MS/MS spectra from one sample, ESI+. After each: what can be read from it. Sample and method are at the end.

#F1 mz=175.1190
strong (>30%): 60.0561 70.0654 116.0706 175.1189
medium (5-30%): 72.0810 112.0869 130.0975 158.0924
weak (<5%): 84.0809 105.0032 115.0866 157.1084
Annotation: Level 2: Arginine | C6H14N4O2 | [M+H]+ | NC(N)=NCCCC(N)C(=O)O. (Organic acids and derivatives / Carboxylic acids and derivatives). Retention 16 s.
Peak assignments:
70.0654 C4H8N+
72.0810 C4H10N+
112.0869 C5H10N3+ (loss of CH5NO2)
115.0866 C5H11N2O+ (loss of CH4N2O)
116.0706 C5H10NO2+ (piece *CCCC(N)C(=O)O)
130.0975 C5H12N3O+ (loss of CH3NO)
157.1084 C6H13N4O+ (loss of H2O)
158.0924 C6H12N3O2+ (loss of NH3)
175.1189 C6H15N4O2+ precursor

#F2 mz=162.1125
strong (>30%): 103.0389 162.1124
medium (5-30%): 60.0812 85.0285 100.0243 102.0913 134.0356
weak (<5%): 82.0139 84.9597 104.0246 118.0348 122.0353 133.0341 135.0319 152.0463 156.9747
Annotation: Composition C7H16NO3+; not identified further. Class: Organonitrogen compounds. Retention 19 s.
Peak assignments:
60.0812 C3H10N+
85.0285 C4H5O2+ (loss of C3H11NO)
102.0913 C5H12NO+ (loss of C2H4O2)
103.0389 C4H7O3+ (loss of C3H9N)
162.1124 C7H16NO3+ precursor

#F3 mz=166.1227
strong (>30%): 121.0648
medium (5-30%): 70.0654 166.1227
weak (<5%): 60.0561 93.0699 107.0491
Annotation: Composition C10H16NO+; not identified further. Retention 21 s.
Peak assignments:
70.0654 C4H8N+ (loss of C6H8O)
121.0648 C8H9O+ (loss of C2H7N)
166.1227 C10H16NO+ precursor

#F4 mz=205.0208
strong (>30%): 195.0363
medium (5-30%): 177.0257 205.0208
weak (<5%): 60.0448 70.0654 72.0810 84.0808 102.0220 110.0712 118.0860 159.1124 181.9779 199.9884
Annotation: No confident match or formula. Retention 24 s.

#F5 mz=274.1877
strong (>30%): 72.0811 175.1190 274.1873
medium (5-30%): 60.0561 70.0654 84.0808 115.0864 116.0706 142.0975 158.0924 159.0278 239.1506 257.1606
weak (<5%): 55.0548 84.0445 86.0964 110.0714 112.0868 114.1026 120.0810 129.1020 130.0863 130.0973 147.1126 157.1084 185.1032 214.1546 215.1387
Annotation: Ion C11H24N5O3+, likely [M+H]+ of C11H23N5O3; structure open. Class: Carboxylic acids and derivatives. Retention 25 s.
Peak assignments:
70.0654 C4H8N+
72.0811 C4H10N+
84.0808 C5H10N+
86.0964 C5H12N+
112.0868 C5H10N3+
115.0864 C5H11N2O+
116.0706 C5H10NO2+
142.0975 C6H12N3O+
157.1084 C6H13N4O+
158.0924 C6H12N3O2+
175.1190 C6H15N4O2+ (loss of C5H9NO)
215.1387 C10H19N2O3+ (loss of CH5N3)
239.1506 C11H19N4O2+ (loss of H2O + NH3)
257.1606 C11H21N4O3+ (loss of NH3)
274.1873 C11H24N5O3+ precursor

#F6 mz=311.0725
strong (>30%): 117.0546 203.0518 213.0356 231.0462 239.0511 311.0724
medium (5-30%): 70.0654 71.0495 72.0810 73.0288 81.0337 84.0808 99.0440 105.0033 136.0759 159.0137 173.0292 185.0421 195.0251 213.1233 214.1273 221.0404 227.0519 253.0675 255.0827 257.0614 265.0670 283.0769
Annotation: Level 4: C9H14N2O10 | [M+H]+. Retention 25 s.
Peak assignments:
70.0654 C4H8N+
71.0495 C4H7O+
72.0810 C4H10N+
73.0288 C3H5O2+
81.0337 C5H5O+
84.0808 C5H10N+
99.0440 C5H7O2+
117.0546 C5H9O3+
136.0759 C8H10NO+
159.0137 C2H7O8+
173.0292 C3H9O8+
195.0251 C4H7N2O7+
203.0518 C3H11N2O8+
213.0356 C4H9N2O8+ (loss of C5H6O2)
221.0404 C6H9N2O7+ (loss of C3H6O3)
227.0519 C5H11N2O8+ (loss of C4H4O2)
231.0462 C4H11N2O9+ (loss of C5H4O)
239.0511 C6H11N2O8+ (loss of C3H4O2)
253.0675 C7H13N2O8+ (loss of C2H2O2)
255.0827 C7H15N2O8+ (loss of C2O2)
257.0614 C6H13N2O9+ (loss of C3H2O)
265.0670 C8H13N2O8+ (loss of CH2O2)
283.0769 C8H15N2O9+ (loss of CO)
311.0724 C9H15N2O10+ precursor

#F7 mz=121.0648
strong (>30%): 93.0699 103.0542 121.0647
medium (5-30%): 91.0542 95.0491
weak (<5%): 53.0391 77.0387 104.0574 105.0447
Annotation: Composition C8H9O+; not identified further. Retention 26 s.
Peak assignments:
91.0542 C7H7+ (loss of CH2O)
93.0699 C7H9+ (loss of CO)
95.0491 C6H7O+ (loss of C2H2)
103.0542 C8H7+ (loss of H2O)
121.0647 C8H9O+ precursor

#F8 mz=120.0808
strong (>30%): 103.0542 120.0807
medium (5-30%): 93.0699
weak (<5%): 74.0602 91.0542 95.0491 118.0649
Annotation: Composition C8H10N+; not identified further. Retention 27 s.
Peak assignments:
91.0542 C7H7+ (loss of CH3N)
93.0699 C7H9+ (loss of HCN)
103.0542 C8H7+ (loss of NH3)
120.0807 C8H10N+ precursor

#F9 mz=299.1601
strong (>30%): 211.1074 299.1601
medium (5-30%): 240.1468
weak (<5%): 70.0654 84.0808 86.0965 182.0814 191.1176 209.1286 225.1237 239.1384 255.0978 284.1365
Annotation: Ion C14H23N2O5+, likely [M+H]+ of C14H22N2O5; structure open. Class: Carboxylic acids and derivatives. Retention 28 s.
Peak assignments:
84.0808 C5H10N+
211.1074 C10H15N2O3+ (loss of C4H8O2)
240.1468 C12H20N2O3+•
255.0978 C11H15N2O5+ (loss of C3H8)
299.1601 C14H23N2O5+ precursor

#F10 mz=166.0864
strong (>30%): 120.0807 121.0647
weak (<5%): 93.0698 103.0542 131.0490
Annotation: Ion C9H12NO2+, likely [M+H]+ of C9H11NO2; structure open. Retention 29 s.
Peak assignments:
120.0807 C8H10N+ (loss of CH2O2)
121.0647 C8H9O+ (loss of CH3NO)

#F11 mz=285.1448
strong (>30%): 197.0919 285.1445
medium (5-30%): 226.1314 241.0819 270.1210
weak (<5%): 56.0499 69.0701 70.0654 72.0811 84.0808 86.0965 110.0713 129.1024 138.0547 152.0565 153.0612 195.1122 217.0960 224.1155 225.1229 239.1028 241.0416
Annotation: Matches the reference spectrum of Palythene. Formula C13H20N2O5, ion [M+H]+, structure OC(=O)CN=C1CC(O)(CO)CC(NC=CC)=C1OC. The isomer CCC=NC1=C(OC)C(=NCC(=O)O)CC(O)(CO)C1 fits about as well. Compound class: Organic acids and derivatives > Carboxylic acids and derivatives. Retention 30 s.
Peak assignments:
138.0547 C7H8NO2+
195.1122 C10H15N2O2+ (loss of C3H6O3)
197.0919 C9H13N2O3+ (loss of C4H8O2)
226.1314 C11H18N2O3+•
239.1028 C11H15N2O4+ (loss of C2H6O)
241.0819 C10H13N2O5+ (loss of C3H8)
270.1210 C12H18N2O5+•
285.1445 C13H21N2O5+ precursor

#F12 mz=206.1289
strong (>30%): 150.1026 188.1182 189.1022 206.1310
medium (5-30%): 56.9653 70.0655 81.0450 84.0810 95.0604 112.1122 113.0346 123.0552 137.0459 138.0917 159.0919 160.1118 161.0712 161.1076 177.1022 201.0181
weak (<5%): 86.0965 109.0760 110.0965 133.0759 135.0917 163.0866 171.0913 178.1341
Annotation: Unknown. Retention 32 s.

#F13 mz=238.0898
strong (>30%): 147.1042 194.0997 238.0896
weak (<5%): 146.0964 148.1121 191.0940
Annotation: C12H16NO2S+ fits the precursor and fragments; [M+H]+ of C12H15NO2S. Structure not assigned. Retention 33 s.
Peak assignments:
147.1042 C10H13N+•
194.0997 C11H16NS+ (loss of CO2)
238.0896 C12H16NO2S+ precursor

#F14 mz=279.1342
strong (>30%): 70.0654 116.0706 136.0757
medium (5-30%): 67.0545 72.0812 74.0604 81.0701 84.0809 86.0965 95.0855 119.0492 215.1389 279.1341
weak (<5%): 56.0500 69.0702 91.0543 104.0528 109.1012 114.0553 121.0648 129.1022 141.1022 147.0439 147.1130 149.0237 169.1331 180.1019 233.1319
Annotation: Formula C14H18N2O4, ion [M+H]+. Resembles tyrosyl-proline (NC(Cc1ccc(O)cc1)C(=O)N1CCCC1C(=O)O) but not peak for peak; possibly an isomer. Compound class: Organic acids and derivatives / Carboxylic acids and derivatives. Retention 34 s.
Peak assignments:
70.0654 C4H8N+
72.0812 C4H10N+
84.0809 C5H10N+
86.0965 C5H12N+
91.0543 C7H7+
114.0553 C5H8NO2+
116.0706 C5H10NO2+
119.0492 C8H7O+
121.0648 C8H9O+
136.0757 C8H10NO+
147.0439 C9H7O2+
149.0237 C8H5O3+
279.1341 C14H19N2O4+ precursor

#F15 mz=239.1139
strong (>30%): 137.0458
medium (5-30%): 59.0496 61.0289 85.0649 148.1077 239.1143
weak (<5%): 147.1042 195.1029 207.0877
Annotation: Ion C10H15N4O3+, likely [M+H]+ of C10H14N4O3; structure open. Class: Imidazopyrimidines. Retention 35 s.
Structure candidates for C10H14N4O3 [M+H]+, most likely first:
9-[4-hydroxy-3-(hydroxymethyl)butyl]-1H-purin-6-one, O=c1[nH]cnc2c1ncn2CCC(CO)CO 12%
9-(4-hydroxy-3-methoxybutyl)-1H-purin-6-one, COC(CO)CCn1cnc2c(=O)[nH]cnc21 5%
something else 83%
Peak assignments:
59.0496 C3H7O+
61.0289 C2H5O2+
85.0649 C5H9O+
137.0458 C5H5N4O+
239.1143 C10H15N4O3+ precursor

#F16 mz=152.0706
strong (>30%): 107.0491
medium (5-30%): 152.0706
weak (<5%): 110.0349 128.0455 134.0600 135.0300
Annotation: Composition C8H10NO2+; not identified further. Retention 35 s.
Peak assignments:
107.0491 C7H7O+ (loss of CH3NO)
152.0706 C8H10NO2+ precursor

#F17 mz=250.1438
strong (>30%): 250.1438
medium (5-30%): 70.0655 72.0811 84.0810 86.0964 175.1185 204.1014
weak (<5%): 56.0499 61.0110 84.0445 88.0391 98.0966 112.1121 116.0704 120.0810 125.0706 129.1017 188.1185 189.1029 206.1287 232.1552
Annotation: Composition C14H20NO3+; not identified further. Retention 35 s.
Peak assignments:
56.0499 C3H6N+
70.0655 C4H8N+
72.0811 C4H10N+
84.0445 C4H6NO+
84.0810 C5H10N+
86.0964 C5H12N+
88.0391 C3H6NO2+
98.0966 C6H12N+
112.1121 C7H14N+
116.0704 C5H10NO2+
120.0810 C8H10N+
204.1014 C12H14NO2+ (loss of C2H6O)
250.1438 C14H20NO3+ precursor

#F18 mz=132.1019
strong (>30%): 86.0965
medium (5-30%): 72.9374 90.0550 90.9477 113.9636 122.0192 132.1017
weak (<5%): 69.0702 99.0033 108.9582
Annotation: Ion C6H14NO2+, likely [M+H]+ of C6H13NO2; structure open. Class: Carboxylic acids and derivatives. Retention 35 s.
Structure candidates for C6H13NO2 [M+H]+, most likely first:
Leucine, CC(C)CC(N)C(=O)O 11%
Isoleucine, CCC(C)C(N)C(=O)O 11%
Norleucine, CCCCC(N)C(=O)O 5%
something else 73%
Peak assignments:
86.0965 C5H12N+ (loss of CH2O2)
90.0550 C3H8NO2+ (loss of C3H6)
132.1017 C6H14NO2+ precursor

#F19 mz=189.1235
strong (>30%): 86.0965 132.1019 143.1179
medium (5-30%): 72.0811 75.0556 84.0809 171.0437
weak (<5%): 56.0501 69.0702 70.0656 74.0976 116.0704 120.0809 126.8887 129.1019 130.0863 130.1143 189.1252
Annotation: Ion C8H17N2O3+, likely [M+H]+ of C8H16N2O3; structure open. Class: Carboxylic acids and derivatives. Retention 36 s.
Structure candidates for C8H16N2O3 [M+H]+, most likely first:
Gly-Ile, CCC(C)C(NC(=O)CN)C(=O)O 15%
Gly-Leu, CC(C)CC(NC(=O)CN)C(=O)O 12%
something else 73%
Peak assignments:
70.0656 C4H8N+
72.0811 C4H10N+
75.0556 C2H7N2O+
84.0809 C5H10N+
86.0965 C5H12N+
132.1019 C6H14NO2+ (loss of C2H3NO)
143.1179 C7H15N2O+ (loss of CH2O2)
189.1252 C8H17N2O3+ precursor

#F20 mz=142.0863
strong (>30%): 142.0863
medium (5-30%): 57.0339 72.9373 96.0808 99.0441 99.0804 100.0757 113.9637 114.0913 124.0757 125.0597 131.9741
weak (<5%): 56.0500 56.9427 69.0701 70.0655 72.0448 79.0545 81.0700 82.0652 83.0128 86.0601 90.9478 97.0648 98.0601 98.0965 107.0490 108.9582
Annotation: Composition C7H12NO2+; not identified further. Retention 37 s.
Peak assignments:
56.0500 C3H6N+ (loss of C4H6O2)
57.0339 C3H5O+ (loss of C4H7NO)
69.0701 C5H9+ (loss of C2H3NO2)
70.0655 C4H8N+ (loss of C3H4O2)
72.0448 C3H6NO+ (loss of C4H6O)
79.0545 C6H7+ (loss of CH5NO2)
81.0700 C6H9+ (loss of CH3NO2)
82.0652 C5H8N+ (loss of C2H4O2)
83.0128 C4H3O2+ (loss of C3H9N)
86.0601 C4H8NO+ (loss of C3H4O)
96.0808 C6H10N+ (loss of CH2O2)
97.0648 C6H9O+ (loss of CH3NO)
98.0601 C5H8NO+ (loss of C2H4O)
98.0965 C6H12N+ (loss of CO2)
99.0441 C5H7O2+ (loss of C2H5N)
99.0804 C6H11O+ (loss of HNCO)
100.0757 C5H10NO+ (loss of C2H2O)
107.0490 C7H7O+ (loss of H2O + NH3)
114.0913 C6H12NO+ (loss of CO)
124.0757 C7H10NO+ (loss of H2O)
125.0597 C7H9O2+ (loss of NH3)
142.0863 C7H12NO2+ precursor

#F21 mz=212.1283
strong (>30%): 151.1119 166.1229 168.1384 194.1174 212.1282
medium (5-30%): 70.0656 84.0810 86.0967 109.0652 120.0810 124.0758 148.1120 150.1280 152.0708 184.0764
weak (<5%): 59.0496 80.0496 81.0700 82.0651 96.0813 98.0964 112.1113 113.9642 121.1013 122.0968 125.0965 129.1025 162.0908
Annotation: Ion C11H18NO3+, likely [M+H]+ of C11H17NO3; structure open. Retention 43 s.
Peak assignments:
70.0656 C4H8N+
84.0810 C5H10N+
86.0967 C5H12N+
96.0813 C6H10N+
109.0652 C7H9O+
120.0810 C8H10N+ (loss of C3H8O3)
122.0968 C8H12N+ (loss of C3H6O3)
124.0758 C7H10NO+ (loss of C4H8O2)
148.1120 C10H14N+ (loss of CH2O2 + H2O)
150.1280 C10H16N+ (loss of CH2O3)
151.1119 C10H15O+ (loss of CH3NO2)
152.0708 C8H10NO2+ (loss of C3H8O)
166.1229 C10H16NO+ (loss of CH2O2)
168.1384 C10H18NO+ (loss of CO2)
194.1174 C11H16NO2+ (loss of H2O)
212.1282 C11H18NO3+ precursor

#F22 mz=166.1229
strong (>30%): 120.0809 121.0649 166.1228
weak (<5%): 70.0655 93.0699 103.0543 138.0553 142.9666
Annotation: Composition C10H16NO+; not identified further. Retention 44 s.
Peak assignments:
70.0655 C4H8N+ (loss of C6H8O)
120.0809 C8H10N+ (loss of C2H6O)
121.0649 C8H9O+ (loss of C2H7N)
166.1228 C10H16NO+ precursor

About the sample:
Source given for the study: environmental samples
Instrument: Q Exactive
Sample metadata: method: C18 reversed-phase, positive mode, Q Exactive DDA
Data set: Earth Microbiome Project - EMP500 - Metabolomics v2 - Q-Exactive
